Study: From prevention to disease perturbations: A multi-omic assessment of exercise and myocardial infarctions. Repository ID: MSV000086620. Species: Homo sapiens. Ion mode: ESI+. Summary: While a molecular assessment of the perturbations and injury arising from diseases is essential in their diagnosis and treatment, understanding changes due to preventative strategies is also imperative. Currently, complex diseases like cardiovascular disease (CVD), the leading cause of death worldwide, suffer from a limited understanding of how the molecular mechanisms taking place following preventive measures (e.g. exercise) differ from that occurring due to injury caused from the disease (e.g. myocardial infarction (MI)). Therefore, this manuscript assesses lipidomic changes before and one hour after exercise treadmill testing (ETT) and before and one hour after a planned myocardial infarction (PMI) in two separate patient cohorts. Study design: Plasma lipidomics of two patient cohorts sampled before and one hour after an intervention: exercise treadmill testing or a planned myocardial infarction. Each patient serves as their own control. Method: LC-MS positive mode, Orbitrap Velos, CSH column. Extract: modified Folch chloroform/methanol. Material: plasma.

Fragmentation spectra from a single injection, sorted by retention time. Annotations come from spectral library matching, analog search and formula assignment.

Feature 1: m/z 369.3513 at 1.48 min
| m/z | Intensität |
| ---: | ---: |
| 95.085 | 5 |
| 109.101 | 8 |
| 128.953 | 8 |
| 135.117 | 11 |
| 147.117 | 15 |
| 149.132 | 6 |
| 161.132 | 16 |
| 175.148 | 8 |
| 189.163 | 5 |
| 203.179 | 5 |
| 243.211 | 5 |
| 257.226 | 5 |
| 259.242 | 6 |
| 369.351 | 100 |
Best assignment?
Composition C27H45+; not identified further. Likely class: Steroids and steroid derivatives.
Peak assignments: 369.351 C27H45+ precursor; 259.242 C19H31+; 257.226 C19H29+; 243.211 C18H27+; 203.179 C15H23+; 189.163 C14H21+; 175.148 C13H19+; 161.132 C12H17+; 149.132 C11H17+; 147.117 C11H15+; 135.117 C10H15+; 109.101 C8H13+; 95.085 C7H11+

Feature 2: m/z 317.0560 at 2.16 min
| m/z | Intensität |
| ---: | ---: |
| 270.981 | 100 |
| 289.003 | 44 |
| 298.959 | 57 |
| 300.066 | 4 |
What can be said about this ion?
Unassigned.

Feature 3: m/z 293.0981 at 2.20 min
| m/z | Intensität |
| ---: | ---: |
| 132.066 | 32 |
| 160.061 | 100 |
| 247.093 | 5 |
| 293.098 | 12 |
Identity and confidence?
Best structure, with high confidence: EDTA, O=C(O)CN(CCN(CC(=O)O)CC(=O)O)CC(=O)O (C10H16N2O8, [M+H]+).
Candidates for C10H16N2O8 [M+H]+, with the chance of each: EDTA, O=C(O)CN(CCN(CC(=O)O)CC(=O)O)CC(=O)O: 0.94; something else: 0.06
Peak assignments: 293.098 C10H17N2O8+ precursor; 247.093 C9H15N2O6+ (loss of CH2O2); 160.061 C6H10NO4+ (*CCN(CC(=O)O)CC(=O)O); 132.066 C5H10NO3+

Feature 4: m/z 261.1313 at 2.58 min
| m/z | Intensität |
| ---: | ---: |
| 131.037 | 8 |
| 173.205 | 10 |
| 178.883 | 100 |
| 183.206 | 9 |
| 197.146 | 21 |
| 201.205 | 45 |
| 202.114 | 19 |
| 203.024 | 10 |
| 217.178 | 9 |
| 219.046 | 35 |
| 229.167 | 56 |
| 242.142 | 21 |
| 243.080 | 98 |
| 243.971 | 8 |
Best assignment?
No annotation.

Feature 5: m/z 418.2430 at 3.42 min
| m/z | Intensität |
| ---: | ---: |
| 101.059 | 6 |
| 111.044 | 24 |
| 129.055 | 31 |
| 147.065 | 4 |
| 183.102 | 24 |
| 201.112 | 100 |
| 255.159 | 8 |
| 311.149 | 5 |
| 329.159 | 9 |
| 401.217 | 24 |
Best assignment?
[M+NH4]+ of C20H32O8. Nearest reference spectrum (AA-BD)2 cylic, O=C1CCCCC(=O)OCCCCOC(=O)CCCCC(=O)OCCCCO1; the fit is partial, so an isomer is as likely.
Peak assignments: 401.217 C20H33O8+ (loss of NH3); 255.159 C14H23O4+; 201.112 C10H17O4+; 183.102 C10H15O3+; 147.065 C6H11O4+; 129.055 C6H9O3+; 111.044 C6H7O2+; 101.059 C5H9O2+

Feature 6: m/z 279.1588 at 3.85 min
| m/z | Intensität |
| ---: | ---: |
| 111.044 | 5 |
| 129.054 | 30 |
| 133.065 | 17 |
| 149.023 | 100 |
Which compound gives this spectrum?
Ion C16H23O4+, likely [M+H]+ of C16H22O4; structure open.
Candidates for C16H22O4 [M+H]+, with the chance of each: Dibutyl phthalate, CCCCOC(=O)c1ccccc1C(=O)OCCCC: 0.50; Diisobutyl phthalate, CC(C)COC(=O)c1ccccc1C(=O)OCC(C)C: 0.06; something else: 0.44
Peak assignments: 149.023 C8H5O3+; 133.065 C9H9O+; 129.054 C6H9O3+; 111.044 C6H7O2+

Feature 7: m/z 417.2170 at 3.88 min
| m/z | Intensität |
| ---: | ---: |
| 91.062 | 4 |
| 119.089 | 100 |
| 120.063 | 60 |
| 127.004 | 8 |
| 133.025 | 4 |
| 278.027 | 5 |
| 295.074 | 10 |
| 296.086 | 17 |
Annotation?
No annotation.

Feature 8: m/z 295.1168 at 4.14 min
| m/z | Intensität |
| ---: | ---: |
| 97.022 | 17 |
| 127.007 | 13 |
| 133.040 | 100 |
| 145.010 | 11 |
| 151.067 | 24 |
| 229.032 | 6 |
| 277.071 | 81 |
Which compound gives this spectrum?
Unknown.

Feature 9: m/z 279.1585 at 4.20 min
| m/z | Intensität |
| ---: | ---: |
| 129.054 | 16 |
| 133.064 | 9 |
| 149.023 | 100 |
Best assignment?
Ion C16H23O4+, likely [M+H]+ of C16H22O4; structure open. Likely class: Benzene and substituted derivatives.
Candidates for C16H22O4 [M+H]+, with the chance of each: Diisobutyl phthalate, CC(C)COC(=O)c1ccccc1C(=O)OCC(C)C: 0.18; Dibutyl phthalate, CCCCOC(=O)c1ccccc1C(=O)OCCCC: 0.06; Octyl hydrogen phthalate, CCCCCCCCOC(=O)c1ccccc1C(=O)O: 0.04; something else: 0.72
Peak assignments: 149.023 C8H5O3+; 133.064 C9H9O+; 129.054 C6H9O3+

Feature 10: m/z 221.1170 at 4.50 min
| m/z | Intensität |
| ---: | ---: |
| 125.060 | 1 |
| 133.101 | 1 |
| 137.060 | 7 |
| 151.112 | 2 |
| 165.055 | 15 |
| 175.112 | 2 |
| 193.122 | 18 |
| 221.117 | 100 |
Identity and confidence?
Composition C13H17O3+; not identified further.
Peak assignments: 221.117 C13H17O3+ precursor; 193.122 C12H17O2+ (loss of CO); 175.112 C12H15O+ (loss of CH2O2); 165.055 C9H9O3+ (loss of C4H8); 151.112 C10H15O+ (loss of C3H2O2); 137.060 C8H9O2+ (loss of C5H8O); 133.101 C10H13+ (loss of C3H4O3); 125.060 C7H9O2+ (loss of C6H8O)

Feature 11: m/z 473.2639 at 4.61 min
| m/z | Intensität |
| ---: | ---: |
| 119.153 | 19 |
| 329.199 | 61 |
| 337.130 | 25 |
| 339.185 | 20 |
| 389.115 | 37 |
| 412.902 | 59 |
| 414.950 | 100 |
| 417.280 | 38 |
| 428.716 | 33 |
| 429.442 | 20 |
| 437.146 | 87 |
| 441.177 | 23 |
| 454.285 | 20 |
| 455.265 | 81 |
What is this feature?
No confident match or formula.

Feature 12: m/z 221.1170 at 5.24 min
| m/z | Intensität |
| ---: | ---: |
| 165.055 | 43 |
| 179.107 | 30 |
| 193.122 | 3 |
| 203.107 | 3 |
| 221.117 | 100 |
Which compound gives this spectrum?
Composition C13H17O3+; not identified further.
Peak assignments: 221.117 C13H17O3+ precursor; 203.107 C13H15O2+ (loss of H2O); 193.122 C12H17O2+ (loss of CO); 179.107 C11H15O2+ (loss of C2H2O); 165.055 C9H9O3+ (loss of C4H8)

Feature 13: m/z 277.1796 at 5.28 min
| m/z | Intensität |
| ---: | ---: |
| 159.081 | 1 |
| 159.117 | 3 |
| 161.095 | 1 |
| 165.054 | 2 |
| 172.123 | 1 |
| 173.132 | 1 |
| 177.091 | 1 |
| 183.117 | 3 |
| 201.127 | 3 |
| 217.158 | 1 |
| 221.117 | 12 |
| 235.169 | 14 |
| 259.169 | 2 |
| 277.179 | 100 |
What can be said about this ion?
Composition C17H25O3+; not identified further.
Peak assignments: 277.179 C17H25O3+ precursor; 259.169 C17H23O2+ (loss of H2O); 235.169 C15H23O2+ (loss of C2H2O); 221.117 C13H17O3+ (loss of C4H8); 217.158 C15H21O+ (loss of C2H4O2); 201.127 C14H17O+ (loss of C3H8O2); 183.117 C14H15+ (loss of C3H10O3); 177.091 C11H13O2+; 173.132 C13H17+; 165.054 C9H9O3+; 161.095 C11H13O+; 159.117 C12H15+; 159.081 C11H11O+

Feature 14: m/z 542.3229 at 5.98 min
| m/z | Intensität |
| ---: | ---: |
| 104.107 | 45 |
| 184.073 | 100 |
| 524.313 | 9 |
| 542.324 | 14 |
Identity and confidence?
Fragments are those of a lysophosphatidylcholine. Mass fits LPC 20:5, C28H48NO7P, as [M+H]+.
Peak assignments: 542.324 C28H49NO7P+ precursor; 524.313 C28H47NO6P+ (loss of H2O); 184.073 C5H15NO4P+; 104.107 C5H14NO+

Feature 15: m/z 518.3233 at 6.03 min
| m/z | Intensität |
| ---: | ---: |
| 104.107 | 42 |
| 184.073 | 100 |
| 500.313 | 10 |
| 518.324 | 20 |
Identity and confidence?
Fragments are those of a lysophosphatidylcholine. Mass fits LPC 18:3, C26H48NO7P, as [M+H]+.
Peak assignments: 518.324 C26H49NO7P+ precursor; 500.313 C26H47NO6P+ (loss of H2O); 184.073 C5H15NO4P+; 104.107 C5H14NO+

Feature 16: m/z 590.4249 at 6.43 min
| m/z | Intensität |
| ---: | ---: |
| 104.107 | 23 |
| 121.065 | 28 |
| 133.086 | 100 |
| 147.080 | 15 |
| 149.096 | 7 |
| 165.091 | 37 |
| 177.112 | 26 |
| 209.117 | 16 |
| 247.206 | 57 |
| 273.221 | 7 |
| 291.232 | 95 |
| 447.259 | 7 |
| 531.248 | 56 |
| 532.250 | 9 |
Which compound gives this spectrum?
Composition C31H60NO9+; not identified further.
Peak assignments: 447.259 C22H39O9+; 291.232 C19H31O2+; 273.221 C19H29O+; 247.206 C17H27O+; 209.117 C12H17O3+; 165.091 C10H13O2+; 149.096 C10H13O+; 147.080 C10H11O+; 121.065 C8H9O+

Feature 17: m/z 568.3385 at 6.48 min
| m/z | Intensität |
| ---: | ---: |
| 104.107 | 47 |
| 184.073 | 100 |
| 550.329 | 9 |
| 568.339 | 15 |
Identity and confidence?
Level 3: LPC 22:6 | C30H50NO7P | [M+H]+. The chain is known only by its carbons and double bonds.
Peak assignments: 568.339 C30H51NO7P+ precursor; 550.329 C30H49NO6P+ (loss of H2O); 184.073 C5H15NO4P+; 104.107 C5H14NO+

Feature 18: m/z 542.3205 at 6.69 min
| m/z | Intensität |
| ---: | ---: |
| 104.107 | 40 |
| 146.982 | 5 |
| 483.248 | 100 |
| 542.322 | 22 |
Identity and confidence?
Ion C26H50NNaO7P+, likely [M+Na]+ of C26H50NO7P; structure open.
Peak assignments: 542.322 C26H50NNaO7P+ precursor; 483.248 C23H41NaO7P+ (loss of C3H9N); 146.982 C2H5NaO4P+; 104.107 C5H14NO+

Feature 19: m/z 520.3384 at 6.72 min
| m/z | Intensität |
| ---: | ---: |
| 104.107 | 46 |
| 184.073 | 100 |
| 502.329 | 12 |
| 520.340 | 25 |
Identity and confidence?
Lipid: LPC 18:2 (C26H50NO7P, [M+H]+). The chain is known only by its carbons and double bonds.
Peak assignments: 520.340 C26H51NO7P+ precursor; 502.329 C26H49NO6P+ (loss of H2O); 184.073 C5H15NO4P+; 104.107 C5H14NO+

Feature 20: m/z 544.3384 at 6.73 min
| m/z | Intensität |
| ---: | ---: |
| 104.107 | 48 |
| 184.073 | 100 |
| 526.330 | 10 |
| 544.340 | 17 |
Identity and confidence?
lysophosphatidylcholine; LPC 20:4; C28H50NO7P; [M+H]+.
Peak assignments: 544.340 C28H51NO7P+ precursor; 526.330 C28H49NO6P+ (loss of H2O); 184.073 C5H15NO4P+; 104.107 C5H14NO+

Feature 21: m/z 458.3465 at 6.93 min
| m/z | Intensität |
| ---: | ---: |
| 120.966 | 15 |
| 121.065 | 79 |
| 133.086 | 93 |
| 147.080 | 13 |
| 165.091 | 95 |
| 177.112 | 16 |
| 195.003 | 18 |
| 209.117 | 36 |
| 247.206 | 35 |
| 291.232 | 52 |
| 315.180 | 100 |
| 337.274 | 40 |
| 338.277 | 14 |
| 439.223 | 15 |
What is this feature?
Ion C25H48NO6+, likely [M+NH4]+ of C25H44O6; structure open. Likely class: Benzene and substituted derivatives.
Candidates for C25H44O6 [M+NH4]+, with the chance of each: CCCCCCC(C)(C)c1ccc(OCCOCCOCCOCCOCCO)cc1: 0.43; CCCCCCCCCc1ccc(OCCOCCOCCOCCOCCO)cc1: 0.11; CCCCCC(C)(CC)c1ccc(OCCOCCOCCOCCOCCO)cc1: 0.04; CCC(C)CCC(CC)c1ccc(OCCOCCOCCOCCOCCO)cc1: 0.04; something else: 0.38
Peak assignments: 337.274 C21H37O3+; 315.180 C16H27O6+; 247.206 C17H27O+; 209.117 C12H17O3+; 165.091 C10H13O2+; 147.080 C10H11O+; 121.065 C8H9O+

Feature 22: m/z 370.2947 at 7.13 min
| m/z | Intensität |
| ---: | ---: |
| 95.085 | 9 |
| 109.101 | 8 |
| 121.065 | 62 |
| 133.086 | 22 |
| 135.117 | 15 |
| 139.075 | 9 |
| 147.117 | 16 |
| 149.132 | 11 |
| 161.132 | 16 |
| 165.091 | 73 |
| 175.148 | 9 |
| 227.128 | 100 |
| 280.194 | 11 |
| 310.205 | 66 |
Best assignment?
Ion C21H40NO4+, likely [M+NH4]+ of C21H36O4; structure open.
Peak assignments: 227.128 C12H19O4+; 175.148 C13H19+; 165.091 C10H13O2+; 161.132 C12H17+; 149.132 C11H17+; 147.117 C11H15+; 139.075 C8H11O2+; 135.117 C10H15+; 121.065 C8H9O+; 109.101 C8H13+; 95.085 C7H11+

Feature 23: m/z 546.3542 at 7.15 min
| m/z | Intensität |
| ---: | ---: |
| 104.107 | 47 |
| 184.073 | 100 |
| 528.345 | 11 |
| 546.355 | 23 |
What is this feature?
Level 3: LPC 20:3 | C28H52NO7P | [M+H]+. Double-bond position and branching are not determined.
Peak assignments: 546.355 C28H53NO7P+ precursor; 528.345 C28H51NO6P+ (loss of H2O); 184.073 C5H15NO4P+; 104.107 C5H14NO+

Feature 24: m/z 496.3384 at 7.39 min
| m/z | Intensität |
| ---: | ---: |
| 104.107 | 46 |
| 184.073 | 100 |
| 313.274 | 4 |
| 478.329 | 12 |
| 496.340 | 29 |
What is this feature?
Level 3: LPC 16:0 | C24H50NO7P | [M+H]+.
Peak assignments: 496.340 C24H51NO7P+ precursor; 478.329 C24H49NO6P+ (loss of H2O); 313.274 C19H37O3+; 184.073 C5H15NO4P+; 104.107 C5H14NO+

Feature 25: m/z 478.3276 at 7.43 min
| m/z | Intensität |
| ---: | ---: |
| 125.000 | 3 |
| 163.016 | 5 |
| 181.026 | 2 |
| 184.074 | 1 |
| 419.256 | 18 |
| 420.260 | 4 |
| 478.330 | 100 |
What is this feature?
Composition C24H49NO6P+; not identified further. Likely class: Glycerophospholipids.
Peak assignments: 478.330 C24H49NO6P+ precursor; 419.256 C21H40O6P+ (loss of C3H9N); 184.074 C5H15NO4P+; 181.026 C5H10O5P+; 163.016 C5H8O4P+; 125.000 C2H6O4P+

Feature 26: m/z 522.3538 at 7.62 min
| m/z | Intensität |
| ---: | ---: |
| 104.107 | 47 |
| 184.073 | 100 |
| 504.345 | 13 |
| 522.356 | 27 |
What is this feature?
lysophosphatidylcholine; LPC 18:1; C26H52NO7P; [M+H]+.
Peak assignments: 522.356 C26H53NO7P+ precursor; 504.345 C26H51NO6P+ (loss of H2O); 184.073 C5H15NO4P+; 104.107 C5H14NO+

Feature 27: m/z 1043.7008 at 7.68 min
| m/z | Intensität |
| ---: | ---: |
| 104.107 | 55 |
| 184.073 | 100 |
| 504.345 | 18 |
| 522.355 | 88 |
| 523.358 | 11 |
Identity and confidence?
Composition C52H105N2O14P2+; not identified further. Likely class: Glycerophospholipids.
Peak assignments: 184.073 C5H15NO4P+; 104.107 C5H14NO+

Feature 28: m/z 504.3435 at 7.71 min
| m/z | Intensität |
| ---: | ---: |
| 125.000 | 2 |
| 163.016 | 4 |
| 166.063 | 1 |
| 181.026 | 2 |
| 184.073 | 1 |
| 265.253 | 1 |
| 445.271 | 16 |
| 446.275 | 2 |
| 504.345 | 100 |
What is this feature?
Composition C26H51NO6P+; not identified further. Likely class: Glycerophospholipids.
Peak assignments: 504.345 C26H51NO6P+ precursor; 445.271 C23H42O6P+ (loss of C3H9N); 265.253 C18H33O+; 184.073 C5H15NO4P+; 181.026 C5H10O5P+; 166.063 C5H13NO3P+; 163.016 C5H8O4P+; 125.000 C2H6O4P+

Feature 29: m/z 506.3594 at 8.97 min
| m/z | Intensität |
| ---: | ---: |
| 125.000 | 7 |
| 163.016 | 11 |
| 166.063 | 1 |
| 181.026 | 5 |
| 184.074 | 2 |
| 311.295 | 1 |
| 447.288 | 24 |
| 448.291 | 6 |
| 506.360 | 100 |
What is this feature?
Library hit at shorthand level: LPC O-18:2 | C26H52NO6P | [M+H]+. Class: ether lysophosphatidylcholine.
Peak assignments: 506.360 C26H53NO6P+ precursor; 447.288 C23H44O6P+ (loss of C3H9N); 184.074 C5H15NO4P+; 181.026 C5H10O5P+; 163.016 C5H8O4P+; 125.000 C2H6O4P+

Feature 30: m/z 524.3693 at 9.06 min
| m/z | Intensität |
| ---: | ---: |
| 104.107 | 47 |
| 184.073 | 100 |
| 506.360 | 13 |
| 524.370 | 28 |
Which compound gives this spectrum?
Fragments are those of a lysophosphatidylcholine. Mass fits LPC 18:0, C26H54NO7P, as [M+H]+.
Peak assignments: 524.370 C26H55NO7P+ precursor; 506.360 C26H53NO6P+ (loss of H2O); 184.073 C5H15NO4P+; 104.107 C5H14NO+

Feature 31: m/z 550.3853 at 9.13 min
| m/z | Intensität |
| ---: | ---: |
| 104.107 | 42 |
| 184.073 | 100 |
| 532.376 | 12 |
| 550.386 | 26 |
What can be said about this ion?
lysophosphatidylcholine; LPC 20:1; C28H56NO7P; [M+H]+.
Peak assignments: 550.386 C28H57NO7P+ precursor; 532.376 C28H55NO6P+ (loss of H2O); 184.073 C5H15NO4P+; 104.107 C5H14NO+

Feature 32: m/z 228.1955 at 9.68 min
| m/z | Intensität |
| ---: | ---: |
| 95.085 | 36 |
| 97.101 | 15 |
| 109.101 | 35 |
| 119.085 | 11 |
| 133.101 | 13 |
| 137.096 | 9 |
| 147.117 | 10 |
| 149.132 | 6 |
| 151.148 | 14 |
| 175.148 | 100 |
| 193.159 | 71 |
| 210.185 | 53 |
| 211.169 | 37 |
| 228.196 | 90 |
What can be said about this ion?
Composition C13H26NO2+; not identified further.
Peak assignments: 228.196 C13H26NO2+ precursor; 211.169 C13H23O2+ (loss of NH3); 210.185 C13H24NO+ (loss of H2O); 193.159 C13H21O+ (loss of H2O + NH3); 175.148 C13H19+ (loss of 2 H2O + NH3); 151.148 C11H19+ (loss of C2H7NO2); 149.132 C11H17+ (loss of C2H9NO2); 147.117 C11H15+ (loss of C2H11NO2); 133.101 C10H13+ (loss of C3H13NO2); 119.085 C9H11+; 109.101 C8H13+; 97.101 C7H13+; 95.085 C7H11+

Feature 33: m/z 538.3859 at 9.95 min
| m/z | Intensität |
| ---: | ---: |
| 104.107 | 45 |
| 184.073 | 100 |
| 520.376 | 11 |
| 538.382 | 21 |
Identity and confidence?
[M+H]+ of LPC 19:0, C27H56NO7P (rule-based lipid annotation).
Peak assignments: 538.382 C27H57NO7P+ precursor; 520.376 C27H55NO6P+ (loss of H2O); 184.073 C5H15NO4P+; 104.107 C5H14NO+
